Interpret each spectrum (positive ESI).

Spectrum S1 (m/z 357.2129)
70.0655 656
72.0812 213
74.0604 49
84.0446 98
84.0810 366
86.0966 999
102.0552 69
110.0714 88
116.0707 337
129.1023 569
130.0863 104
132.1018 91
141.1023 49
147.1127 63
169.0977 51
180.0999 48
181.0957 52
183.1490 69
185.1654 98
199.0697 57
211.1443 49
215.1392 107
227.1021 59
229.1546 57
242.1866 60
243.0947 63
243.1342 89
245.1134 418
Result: C16H29N4O5+; most likely C16H28N4O5 as [M+H]+. No structure assigned. (p = 0.95). RT = 60 s.
Peaks:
70.0655 = C4H8N+
72.0812 = C4H10N+
74.0604 = C3H8NO+
84.0446 = C4H6NO+
84.0810 = C5H10N+
86.0966 = C5H12N+
102.0552 = C4H8NO2+
110.0714 = C5H8N3+
116.0707 = C5H10NO2+
130.0863 = C6H12NO2+
132.1018 = C6H14NO2+
141.1023 = C7H13N2O+
147.1127 = C6H15N2O2+
169.0977 = C8H13N2O2+ loss of C8H16N2O3
183.1490 = C10H19N2O+ loss of C6H10N2O4
185.1654 = C10H21N2O+ loss of C6H8N2O4
211.1443 = C11H19N2O2+ loss of C5H10N2O3
215.1392 = C10H19N2O3+ loss of C6H10N2O2
227.1021 = C10H15N2O4+ loss of C6H14N2O
229.1546 = C11H21N2O3+ loss of C5H8N2O2
242.1866 = C12H24N3O2+ loss of C4H5NO3
243.1342 = C11H19N2O4+ loss of C5H10N2O
245.1134 = C10H17N2O5+ loss of C6H12N2

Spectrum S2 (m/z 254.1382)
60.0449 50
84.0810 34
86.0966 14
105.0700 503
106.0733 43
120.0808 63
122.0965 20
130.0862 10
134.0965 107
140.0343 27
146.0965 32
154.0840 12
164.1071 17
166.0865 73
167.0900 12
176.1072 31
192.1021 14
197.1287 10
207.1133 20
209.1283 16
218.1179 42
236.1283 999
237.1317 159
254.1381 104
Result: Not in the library, but it fragments like a known compound (OCC(O)C(O)C(O)CNCCc1ccccc1) offset by -2.0157 = -H2. Ion C13H20NO4+, neutral C13H19NO4. Most simply two fewer hydrogens (one more ring or double bond), position undetermined. The formula is firmer than the structure. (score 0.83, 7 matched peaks). RT = 55 s.
Peaks:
105.0700 = C8H9+ loss of C5H11NO4
122.0965 = C8H12N+ loss of C5H8O4
134.0965 = C9H12N+ loss of C4H8O4
146.0965 = C10H12N+ loss of C3H8O4
164.1071 = C10H14NO+ loss of C3H6O3
218.1179 = C13H16NO2+ loss of 2 H2O
236.1283 = C13H18NO3+ loss of H2O
254.1381 = C13H20NO4+ precursor

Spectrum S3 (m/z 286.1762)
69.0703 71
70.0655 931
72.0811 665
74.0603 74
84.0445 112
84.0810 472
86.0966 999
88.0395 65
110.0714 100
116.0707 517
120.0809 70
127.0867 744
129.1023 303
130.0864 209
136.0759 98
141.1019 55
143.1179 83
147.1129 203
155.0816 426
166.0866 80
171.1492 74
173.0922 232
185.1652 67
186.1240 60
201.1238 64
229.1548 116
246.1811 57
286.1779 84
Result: C13H24N3O4+; most likely C13H23N3O4 as [M+H]+. No structure assigned. (p = 0.94). RT = 63 s.
Ranked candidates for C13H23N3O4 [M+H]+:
Gly-Pro-Ile, CCC(C)C(NC(=O)C1CCCN1C(=O)CN)C(=O)O, p=15%
Gly-Pro-Leu, CC(C)CC(NC(=O)C1CCCN1C(=O)CN)C(=O)O, p=10%
other, p=75%
Peaks:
69.0703 = C5H9+
70.0655 = C4H8N+
72.0811 = C4H10N+
74.0603 = C3H8NO+
84.0445 = C4H6NO+
84.0810 = C5H10N+
86.0966 = C5H12N+
88.0395 = C3H6NO2+ loss of C10H18N2O2
110.0714 = C5H8N3+ loss of C8H16O4
116.0707 = C5H10NO2+ loss of C8H14N2O2
127.0867 = C6H11N2O+ loss of C7H13NO3
130.0864 = C6H12NO2+ loss of C7H12N2O2
136.0759 = C8H10NO+ loss of C5H14N2O3
141.1019 = C7H13N2O+ loss of C6H11NO3
143.1179 = C7H15N2O+ loss of C6H9NO3
147.1129 = C6H15N2O2+ loss of C7H9NO2
155.0816 = C7H11N2O2+ loss of C6H13NO2
166.0866 = C9H12NO2+ loss of C4H12N2O2
171.1492 = C9H19N2O+ loss of C4H5NO3
173.0922 = C7H13N2O3+ loss of C6H11NO
185.1652 = C10H21N2O+ loss of C3H3NO3
186.1240 = C8H16N3O2+ loss of C5H8O2
201.1238 = C9H17N2O3+ loss of C4H7NO
229.1548 = C11H21N2O3+ loss of C2H3NO
286.1779 = C13H24N3O4+ precursor

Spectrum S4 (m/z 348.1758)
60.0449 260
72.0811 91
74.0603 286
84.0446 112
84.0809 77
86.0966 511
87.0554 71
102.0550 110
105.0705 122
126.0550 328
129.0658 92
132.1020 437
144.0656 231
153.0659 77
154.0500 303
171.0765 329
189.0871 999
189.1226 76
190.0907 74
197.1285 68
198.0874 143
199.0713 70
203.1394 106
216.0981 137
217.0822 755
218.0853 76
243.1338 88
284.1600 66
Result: C14H26N3O7+; most likely C14H25N3O7 as [M+H]+. No structure assigned. (p = 0.97). RT = 54 s.
Peaks:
60.0449 = C2H6NO+
72.0811 = C4H10N+
74.0603 = C3H8NO+
84.0446 = C4H6NO+
84.0809 = C5H10N+
86.0966 = C5H12N+
87.0554 = C3H7N2O+
102.0550 = C4H8NO2+
105.0705 = C8H9+
126.0550 = C6H8NO2+
129.0658 = C5H9N2O2+
132.1020 = C6H14NO2+
144.0656 = C6H10NO3+
153.0659 = C7H9N2O2+ loss of C7H17NO5
154.0500 = C7H8NO3+ loss of C7H18N2O4
171.0765 = C7H11N2O3+ loss of C7H15NO4
189.0871 = C7H13N2O4+ loss of C7H13NO3
189.1226 = C8H17N2O3+ loss of C6H9NO4
197.1285 = C10H17N2O2+ loss of C4H9NO5
198.0874 = C8H12N3O3+ loss of C6H14O4
199.0713 = C8H11N2O4+ loss of C6H15NO3
203.1394 = C9H19N2O3+ loss of C5H7NO4
216.0981 = C8H14N3O4+ loss of C6H12O3
217.0822 = C8H13N2O5+ loss of C6H13NO2
243.1338 = C11H19N2O4+ loss of C3H7NO3
284.1600 = C13H22N3O4+ loss of CH2O2 + H2O

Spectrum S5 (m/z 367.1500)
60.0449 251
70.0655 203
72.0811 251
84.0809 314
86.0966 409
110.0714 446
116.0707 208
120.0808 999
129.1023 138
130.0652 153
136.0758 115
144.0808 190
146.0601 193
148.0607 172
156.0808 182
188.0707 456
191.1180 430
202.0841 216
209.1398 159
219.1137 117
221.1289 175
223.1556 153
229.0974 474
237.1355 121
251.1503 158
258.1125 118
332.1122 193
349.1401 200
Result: C17H23N2O7+; most likely C17H22N2O7 as [M+H]+. No structure assigned. (p = 0.95). RT = 57 s.
Ranked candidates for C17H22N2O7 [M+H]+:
1-beta-D-Glucopyranosyl-L-tryptophan, NC(Cc1cn(C2OC(CO)C(O)C(O)C2O)c2ccccc12)C(=O)O, p=9%
Tryptophan 2-C-mannoside, NC(Cc1c(C2OC(CO)C(O)C(O)C2O)[nH]c2ccccc12)C(=O)O, p=6%
other, p=85%
Peaks:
60.0449 = C2H6NO+
70.0655 = C4H8N+
72.0811 = C4H10N+
84.0809 = C5H10N+
86.0966 = C5H12N+
116.0707 = C5H10NO2+
130.0652 = C9H8N+
136.0758 = C8H10NO+
144.0808 = C10H10N+
146.0601 = C9H8NO+
148.0607 = C5H10NO4+
156.0808 = C11H10N+
188.0707 = C11H10NO2+ loss of C6H13NO5
191.1180 = C11H15N2O+ loss of C6H8O6
219.1137 = C12H15N2O2+ loss of C5H8O5
221.1289 = C12H17N2O2+ loss of C5H6O5
223.1556 = C13H21NO2+•
229.0974 = C13H13N2O2+ loss of C4H10O5
237.1355 = C13H19NO3+•
258.1125 = C15H16NO3+ loss of C2H7NO4
332.1122 = C17H18NO6+ loss of H2O + NH3
349.1401 = C17H21N2O6+ loss of H2O

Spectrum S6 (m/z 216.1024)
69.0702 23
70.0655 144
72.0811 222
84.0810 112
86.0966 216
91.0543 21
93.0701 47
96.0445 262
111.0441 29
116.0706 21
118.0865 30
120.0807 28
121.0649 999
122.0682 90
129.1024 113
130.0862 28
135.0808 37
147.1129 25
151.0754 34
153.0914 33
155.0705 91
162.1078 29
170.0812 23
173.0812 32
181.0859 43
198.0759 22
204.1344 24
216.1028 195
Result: Composition C13H14NO2+; not identified further. (p = 1.00). RT = 51 s.
Peaks:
70.0655 = C4H8N+ loss of C9H6O2
84.0810 = C5H10N+ loss of C8H4O2
93.0701 = C7H9+ loss of C6H5NO2
96.0445 = C5H6NO+ loss of C8H8O
121.0649 = C8H9O+ loss of C5H5NO
216.1028 = C13H14NO2+ precursor

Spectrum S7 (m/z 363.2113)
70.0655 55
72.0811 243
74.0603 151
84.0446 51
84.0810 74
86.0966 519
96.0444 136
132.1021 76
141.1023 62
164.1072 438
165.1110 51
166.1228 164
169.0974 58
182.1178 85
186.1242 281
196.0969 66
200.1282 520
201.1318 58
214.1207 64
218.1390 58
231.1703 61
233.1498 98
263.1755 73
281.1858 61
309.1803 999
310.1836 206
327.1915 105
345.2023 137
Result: C16H31N2O7+; most likely C16H30N2O7 as [M+H]+. No structure assigned. (p = 0.97). RT = 57 s.
Peaks:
70.0655 = C4H8N+
72.0811 = C4H10N+
74.0603 = C3H8NO+
84.0446 = C4H6NO+
84.0810 = C5H10N+
86.0966 = C5H12N+
96.0444 = C5H6NO+
132.1021 = C6H14NO2+
141.1023 = C7H13N2O+
164.1072 = C10H14NO+ loss of C6H17NO6
166.1228 = C10H16NO+ loss of C6H15NO6
169.0974 = C8H13N2O2+ loss of C8H18O5
182.1178 = C10H16NO2+ loss of C6H15NO5
196.0969 = C10H14NO3+ loss of C6H17NO4
200.1282 = C10H18NO3+ loss of C6H13NO4
218.1390 = C10H20NO4+ loss of C6H11NO3
231.1703 = C11H23N2O3+ loss of C5H8O4
233.1498 = C10H21N2O4+ loss of C6H10O3
263.1755 = C15H23N2O2+ loss of CH8O5
281.1858 = C15H25N2O3+ loss of CH6O4
309.1803 = C16H25N2O4+ loss of 3 H2O
327.1915 = C16H27N2O5+ loss of 2 H2O
345.2023 = C16H29N2O6+ loss of H2O

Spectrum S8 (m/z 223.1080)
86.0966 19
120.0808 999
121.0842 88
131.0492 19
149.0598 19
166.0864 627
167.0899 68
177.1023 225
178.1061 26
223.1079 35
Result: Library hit: Glycyl-L-phenylalanine; C11H14N2O3; [M+H]+; C(=O)(O)C(Cc1ccccc1)NC(=O)CN. Class: Organic acids and derivatives > Carboxylic acids and derivatives. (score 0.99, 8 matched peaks). RT = 53 s.
Peaks:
131.0492 = C9H7O+ loss of C2H8N2O2
149.0598 = C9H9O2+ from *C(Cc1ccccc1)C(=O)O
166.0864 = C9H12NO2+ from *NC(Cc1ccccc1)C(=O)O
177.1023 = C10H13N2O+ loss of CH2O2
223.1079 = C11H15N2O3+ precursor

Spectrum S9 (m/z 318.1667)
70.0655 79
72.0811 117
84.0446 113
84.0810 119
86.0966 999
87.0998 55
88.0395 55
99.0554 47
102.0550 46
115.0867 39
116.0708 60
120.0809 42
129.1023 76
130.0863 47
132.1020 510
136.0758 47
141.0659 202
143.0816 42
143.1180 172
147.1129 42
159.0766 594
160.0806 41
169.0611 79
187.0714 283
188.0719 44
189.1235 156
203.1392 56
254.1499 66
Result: C13H24N3O6+; most likely C13H23N3O6 as [M+H]+. No structure assigned. Likely class: Carboxylic acids and derivatives. (p = 0.96). RT = 60 s.
Ranked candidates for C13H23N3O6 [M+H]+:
Glu-Gly-Leu, CC(C)CC(NC(=O)CNC(=O)C(N)CCC(=O)O)C(=O)O, p=16%
Glu-Gly-Ile, CCC(C)C(NC(=O)CNC(=O)C(N)CCC(=O)O)C(=O)O, p=8%
other, p=76%
Peaks:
70.0655 = C4H8N+
72.0811 = C4H10N+
84.0446 = C4H6NO+
84.0810 = C5H10N+
86.0966 = C5H12N+
88.0395 = C3H6NO2+
99.0554 = C4H7N2O+
102.0550 = C4H8NO2+
116.0708 = C5H10NO2+
130.0863 = C6H12NO2+ loss of C7H12N2O4
132.1020 = C6H14NO2+ loss of C7H10N2O4
136.0758 = C8H10NO+ loss of C5H14N2O5
141.0659 = C6H9N2O2+ loss of C7H15NO4
143.0816 = C6H11N2O2+ loss of C7H13NO4
143.1180 = C7H15N2O+ loss of C6H9NO5
147.1129 = C6H15N2O2+ loss of C7H9NO4
159.0766 = C6H11N2O3+ loss of C7H13NO3
169.0611 = C7H9N2O3+ loss of C6H15NO3
187.0714 = C7H11N2O4+ loss of C6H13NO2
189.1235 = C8H17N2O3+ loss of C5H7NO3
203.1392 = C9H19N2O3+ loss of C4H5NO3
254.1499 = C12H20N3O3+ loss of CH2O2 + H2O

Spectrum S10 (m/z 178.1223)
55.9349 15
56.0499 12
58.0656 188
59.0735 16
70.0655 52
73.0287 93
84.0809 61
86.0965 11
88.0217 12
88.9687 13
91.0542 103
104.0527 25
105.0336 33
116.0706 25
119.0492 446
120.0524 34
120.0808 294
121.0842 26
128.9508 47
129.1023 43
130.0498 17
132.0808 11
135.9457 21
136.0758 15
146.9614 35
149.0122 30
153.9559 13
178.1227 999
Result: Composition C11H16NO+; not identified further. (p = 1.00). RT = 55 s.
Ranked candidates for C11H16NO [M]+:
trimethyl(phenacyl)azanium, C[N+](C)(C)CC(=O)c1ccccc1, p=42%
other, p=58%
Peaks:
58.0656 = C3H8N+ loss of C8H8O
70.0655 = C4H8N+ loss of C7H8O
84.0809 = C5H10N+ loss of C6H6O
91.0542 = C7H7+ loss of C4H9NO
105.0336 = C7H5O+ loss of C4H11N
119.0492 = C8H7O+ loss of C3H9N
178.1227 = C11H16NO+ precursor

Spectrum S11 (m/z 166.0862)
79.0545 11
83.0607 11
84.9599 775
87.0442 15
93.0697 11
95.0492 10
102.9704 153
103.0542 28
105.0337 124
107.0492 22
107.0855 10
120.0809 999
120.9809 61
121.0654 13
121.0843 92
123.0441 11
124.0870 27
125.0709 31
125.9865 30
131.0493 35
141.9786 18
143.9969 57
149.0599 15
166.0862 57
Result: Composition C9H12NO2+; not identified further. May be an in-source fragment. (p = 1.00). RT = 60 s.
Peaks:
105.0337 = C7H5O+ loss of C2H7NO
166.0862 = C9H12NO2+ precursor

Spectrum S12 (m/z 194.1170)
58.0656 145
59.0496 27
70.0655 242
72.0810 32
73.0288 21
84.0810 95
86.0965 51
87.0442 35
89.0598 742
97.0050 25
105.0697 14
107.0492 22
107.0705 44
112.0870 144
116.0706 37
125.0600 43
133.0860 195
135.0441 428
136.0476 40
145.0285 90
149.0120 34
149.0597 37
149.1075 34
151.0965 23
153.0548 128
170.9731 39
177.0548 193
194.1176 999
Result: Composition C11H16NO2+; not identified further. May be an in-source fragment. (p = 0.93). RT = 59 s.
Peaks:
58.0656 = C3H8N+ loss of C8H8O2
70.0655 = C4H8N+ loss of C7H8O2
72.0810 = C4H10N+ loss of C7H6O2
84.0810 = C5H10N+ loss of C6H6O2
86.0965 = C5H12N+ loss of C6H4O2
87.0442 = C4H7O2+ loss of C7H9N
116.0706 = C5H10NO2+ loss of C6H6
125.0600 = C7H9O2+ loss of C4H7N
135.0441 = C8H7O2+ loss of C3H9N
149.0597 = C9H9O2+ loss of C2H7N
194.1176 = C11H16NO2+ precursor

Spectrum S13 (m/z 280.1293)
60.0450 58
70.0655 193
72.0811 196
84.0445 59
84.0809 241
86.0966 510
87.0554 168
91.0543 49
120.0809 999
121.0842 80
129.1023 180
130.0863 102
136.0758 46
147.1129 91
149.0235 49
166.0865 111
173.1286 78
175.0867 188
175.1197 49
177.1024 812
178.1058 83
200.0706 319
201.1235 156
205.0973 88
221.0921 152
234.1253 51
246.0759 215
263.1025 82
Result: Formula C13H17N3O4, ion [M+H]+. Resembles asparaginyl-phenylalanine (NC(=O)CC(N)C(=O)NC(Cc1ccccc1)C(=O)O) but not peak for peak; possibly an isomer. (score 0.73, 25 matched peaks). RT = 54 s.
Peaks:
60.0450 = C2H6NO+
70.0655 = C4H8N+
72.0811 = C4H10N+
84.0809 = C5H10N+ loss of C8H8N2O4
86.0966 = C5H12N+ loss of C8H6N2O4
87.0554 = C3H7N2O+ loss of C10H11NO3
91.0543 = C7H7+ loss of C6H11N3O4
130.0863 = C6H12NO2+ loss of C7H6N2O2
149.0235 = C8H5O3+ loss of C5H13N3O
166.0865 = C9H12NO2+ loss of C4H6N2O2
175.0867 = C10H11N2O+ loss of C3H7NO3
177.1024 = C10H13N2O+ loss of C3H5NO3
200.0706 = C12H10NO2+ loss of CH8N2O2
221.0921 = C11H13N2O3+ loss of C2H5NO
263.1025 = C13H15N2O4+ loss of NH3

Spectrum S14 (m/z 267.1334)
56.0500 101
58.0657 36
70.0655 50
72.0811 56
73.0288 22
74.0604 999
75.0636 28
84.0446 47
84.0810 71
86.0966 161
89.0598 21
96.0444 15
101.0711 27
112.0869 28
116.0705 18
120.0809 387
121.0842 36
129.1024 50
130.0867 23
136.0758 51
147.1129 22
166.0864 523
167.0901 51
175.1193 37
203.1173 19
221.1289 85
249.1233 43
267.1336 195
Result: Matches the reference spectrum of H-Thr-Phe-OH. Formula C13H18N2O4, ion [M+H]+, structure CC(O)C(N)C(=O)NC(Cc1ccccc1)C(=O)O. RT = 57 s.
Peaks:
56.0500 = C3H6N+
58.0657 = C3H8N+
70.0655 = C4H8N+ loss of C9H11NO4
72.0811 = C4H10N+ loss of C9H9NO4
73.0288 = C3H5O2+ loss of C10H14N2O2
74.0604 = C3H8NO+ loss of C10H11NO3
84.0446 = C4H6NO+ loss of C9H13NO3
84.0810 = C5H10N+ loss of C8H9NO4
86.0966 = C5H12N+ loss of C8H7NO4
89.0598 = C4H9O2+ loss of C9H10N2O2
96.0444 = C5H6NO+ loss of C8H13NO3
101.0711 = C4H9N2O+ loss of C9H10O3
116.0705 = C5H10NO2+ loss of C8H9NO2
130.0867 = C6H12NO2+ loss of C7H7NO2
136.0758 = C8H10NO+ loss of C5H9NO3
147.1129 = C6H15N2O2+ loss of C7H4O2
166.0864 = C9H12NO2+ from *NC(Cc1ccccc1)C(=O)O
203.1173 = C12H15N2O+ loss of CH2O2 + H2O
221.1289 = C12H17N2O2+ loss of CH2O2
249.1233 = C13H17N2O3+ loss of H2O
267.1336 = C13H19N2O4+ precursor

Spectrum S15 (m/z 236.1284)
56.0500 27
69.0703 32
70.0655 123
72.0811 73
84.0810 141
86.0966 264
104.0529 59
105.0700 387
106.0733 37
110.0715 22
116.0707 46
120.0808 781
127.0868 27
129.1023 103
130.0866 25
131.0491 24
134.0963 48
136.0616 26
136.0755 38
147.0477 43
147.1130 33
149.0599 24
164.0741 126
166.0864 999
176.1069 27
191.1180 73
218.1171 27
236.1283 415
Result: Composition C13H18NO3+; not identified further. (p = 1.00). RT = 55 s.
Peaks:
70.0655 = C4H8N+ loss of C9H10O3
72.0811 = C4H10N+ loss of C9H8O3
84.0810 = C5H10N+ loss of C8H8O3
86.0966 = C5H12N+ loss of C8H6O3
105.0700 = C8H9+ loss of C5H9NO3
116.0707 = C5H10NO2+ loss of C8H8O
134.0963 = C9H12N+ loss of C4H6O3
166.0864 = C9H12NO2+ loss of C4H6O
236.1283 = C13H18NO3+ precursor

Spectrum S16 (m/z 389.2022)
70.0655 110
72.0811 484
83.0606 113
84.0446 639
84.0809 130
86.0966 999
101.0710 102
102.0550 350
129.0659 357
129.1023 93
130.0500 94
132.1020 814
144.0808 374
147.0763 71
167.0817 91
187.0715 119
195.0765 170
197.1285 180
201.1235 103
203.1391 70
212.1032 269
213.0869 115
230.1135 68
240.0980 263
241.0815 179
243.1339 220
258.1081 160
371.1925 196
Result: C16H29N4O7+; most likely C16H28N4O7 as [M+H]+. No structure assigned. (p = 0.99). RT = 63 s.
Ranked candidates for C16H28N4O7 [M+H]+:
Gln-Glu-Ile, CCC(C)C(NC(=O)C(CCC(=O)O)NC(=O)C(N)CCC(N)=O)C(=O)O, p=6%
Glu-Gln-Ile, CCC(C)C(NC(=O)C(CCC(N)=O)NC(=O)C(N)CCC(=O)O)C(=O)O, p=4%
other, p=90%
Peaks:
70.0655 = C4H8N+
72.0811 = C4H10N+
83.0606 = C4H7N2+
84.0446 = C4H6NO+
84.0809 = C5H10N+
86.0966 = C5H12N+
101.0710 = C4H9N2O+
102.0550 = C4H8NO2+
129.0659 = C5H9N2O2+
130.0500 = C5H8NO3+
132.1020 = C6H14NO2+
144.0808 = C10H10N+
147.0763 = C5H11N2O3+
167.0817 = C8H11N2O2+
187.0715 = C7H11N2O4+
195.0765 = C9H11N2O3+ loss of C7H18N2O4
197.1285 = C10H17N2O2+ loss of C6H12N2O5
201.1235 = C9H17N2O3+ loss of C7H12N2O4
203.1391 = C9H19N2O3+ loss of C7H10N2O4
212.1032 = C9H14N3O3+ loss of C7H15NO4
213.0869 = C9H13N2O4+ loss of C7H16N2O3
230.1135 = C9H16N3O4+ loss of C7H13NO3
240.0980 = C10H14N3O4+ loss of C6H15NO3
241.0815 = C10H13N2O5+ loss of C6H16N2O2
243.1339 = C11H19N2O4+ loss of C5H10N2O3
258.1081 = C10H16N3O5+ loss of C6H13NO2
371.1925 = C16H27N4O6+ loss of H2O

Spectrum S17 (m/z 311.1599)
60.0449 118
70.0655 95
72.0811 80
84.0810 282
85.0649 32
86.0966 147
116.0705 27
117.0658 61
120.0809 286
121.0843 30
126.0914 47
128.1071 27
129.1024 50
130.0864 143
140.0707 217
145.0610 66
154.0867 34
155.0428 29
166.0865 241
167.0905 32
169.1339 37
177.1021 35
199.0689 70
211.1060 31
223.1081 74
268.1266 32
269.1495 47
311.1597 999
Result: C15H23N2O5+; most likely C15H22N2O5 as [M+H]+. No structure assigned. (p = 0.74). RT = 65 s.
Peaks:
60.0449 = C2H6NO+
70.0655 = C4H8N+
72.0811 = C4H10N+
84.0810 = C5H10N+
85.0649 = C5H9O+
86.0966 = C5H12N+
116.0705 = C5H10NO2+ loss of C10H13NO3
117.0658 = C4H9N2O2+ loss of C11H14O3
126.0914 = C7H12NO+ loss of C8H11NO4
128.1071 = C7H14NO+ loss of C8H9NO4
130.0864 = C6H12NO2+ loss of C9H11NO3
140.0707 = C7H10NO2+ loss of C8H13NO3
145.0610 = C5H9N2O3+ loss of C10H14O2
154.0867 = C8H12NO2+ loss of C7H11NO3
166.0865 = C9H12NO2+ loss of C6H11NO3
169.1339 = C9H17N2O+ loss of C6H6O4
177.1021 = C10H13N2O+ loss of C5H10O4
223.1081 = C11H15N2O3+ loss of C4H8O2
269.1495 = C13H21N2O4+ loss of C2H2O
311.1597 = C15H23N2O5+ precursor

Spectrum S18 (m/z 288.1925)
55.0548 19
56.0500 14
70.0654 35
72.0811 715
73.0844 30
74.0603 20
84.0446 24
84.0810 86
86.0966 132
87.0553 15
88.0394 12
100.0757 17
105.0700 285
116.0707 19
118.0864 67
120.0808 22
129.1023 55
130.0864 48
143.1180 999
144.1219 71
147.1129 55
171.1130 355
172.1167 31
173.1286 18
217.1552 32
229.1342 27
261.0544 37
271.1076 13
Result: C13H26N3O4+; most likely C13H25N3O4 as [M+H]+. No structure assigned. (p = 0.97). RT = 56 s.
Ranked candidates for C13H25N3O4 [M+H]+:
Ala-Val-Val, CC(N)C(=O)NC(C(=O)NC(C(=O)O)C(C)C)C(C)C, p=35%
Val-Ala-Val, CC(NC(=O)C(N)C(C)C)C(=O)NC(C(=O)O)C(C)C, p=4%
other, p=61%
Peaks:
72.0811 = C4H10N+
84.0810 = C5H10N+
86.0966 = C5H12N+
105.0700 = C8H9+ loss of C5H17N3O4
118.0864 = C5H12NO2+ loss of C8H14N2O2
130.0864 = C6H12NO2+ loss of C7H14N2O2
143.1180 = C7H15N2O+ loss of C6H11NO3
147.1129 = C6H15N2O2+ loss of C7H11NO2
171.1130 = C8H15N2O2+ loss of C5H11NO2

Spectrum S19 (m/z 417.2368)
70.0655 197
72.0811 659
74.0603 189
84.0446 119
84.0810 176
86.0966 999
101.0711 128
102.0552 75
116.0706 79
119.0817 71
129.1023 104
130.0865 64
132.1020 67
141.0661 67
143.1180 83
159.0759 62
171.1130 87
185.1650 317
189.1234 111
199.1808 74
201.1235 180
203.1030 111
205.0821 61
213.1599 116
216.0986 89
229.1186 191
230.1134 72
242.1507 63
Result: C18H33N4O7+; most likely C18H32N4O7 as [M+H]+. No structure assigned. (p = 0.91). RT = 63 s.
Peaks:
70.0655 = C4H8N+
72.0811 = C4H10N+
74.0603 = C3H8NO+
84.0446 = C4H6NO+
84.0810 = C5H10N+
86.0966 = C5H12N+
101.0711 = C4H9N2O+
102.0552 = C4H8NO2+
116.0706 = C5H10NO2+
119.0817 = C4H11N2O2+
130.0865 = C6H12NO2+
132.1020 = C6H14NO2+
141.0661 = C6H9N2O2+
143.1180 = C7H15N2O+
159.0759 = C6H11N2O3+
171.1130 = C8H15N2O2+
185.1650 = C10H21N2O+
189.1234 = C8H17N2O3+
199.1808 = C11H23N2O+
201.1235 = C9H17N2O3+
203.1030 = C8H15N2O4+
205.0821 = C7H13N2O5+
213.1599 = C11H21N2O2+
216.0986 = C8H14N3O4+
229.1186 = C10H17N2O4+ loss of C8H16N2O3
230.1134 = C9H16N3O4+ loss of C9H17NO3
242.1507 = C11H20N3O3+ loss of C7H13NO4

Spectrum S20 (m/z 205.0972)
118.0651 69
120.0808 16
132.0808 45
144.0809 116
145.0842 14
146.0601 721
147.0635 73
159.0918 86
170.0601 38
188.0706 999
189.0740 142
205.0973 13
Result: Level 2: Tryptophan | C11H12N2O2 | [M+H]+ | NC(Cc1c[nH]c2ccccc12)C(=O)O The spectrum does not separate it from O=C(O)CNCc1c[nH]c2ccccc12. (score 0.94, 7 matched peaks). RT = 57 s.
Peaks:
118.0651 = C8H8N+ loss of C3H5NO2
132.0808 = C9H10N+ loss of C2H3NO2
144.0809 = C10H10N+ loss of CH3NO2
146.0601 = C9H8NO+ loss of C2H5NO
159.0918 = C10H11N2+ loss of CH2O2
170.0601 = C11H8NO+ loss of H2O + NH3
188.0706 = C11H10NO2+ loss of NH3
205.0973 = C11H13N2O2+ precursor

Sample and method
Species: Mus musculus
Mass spectrometer: Q Exactive
Strain: C57BL/6N
Material: feces
Method: C18 UHPLC, Q Exactive, positive mode
Title: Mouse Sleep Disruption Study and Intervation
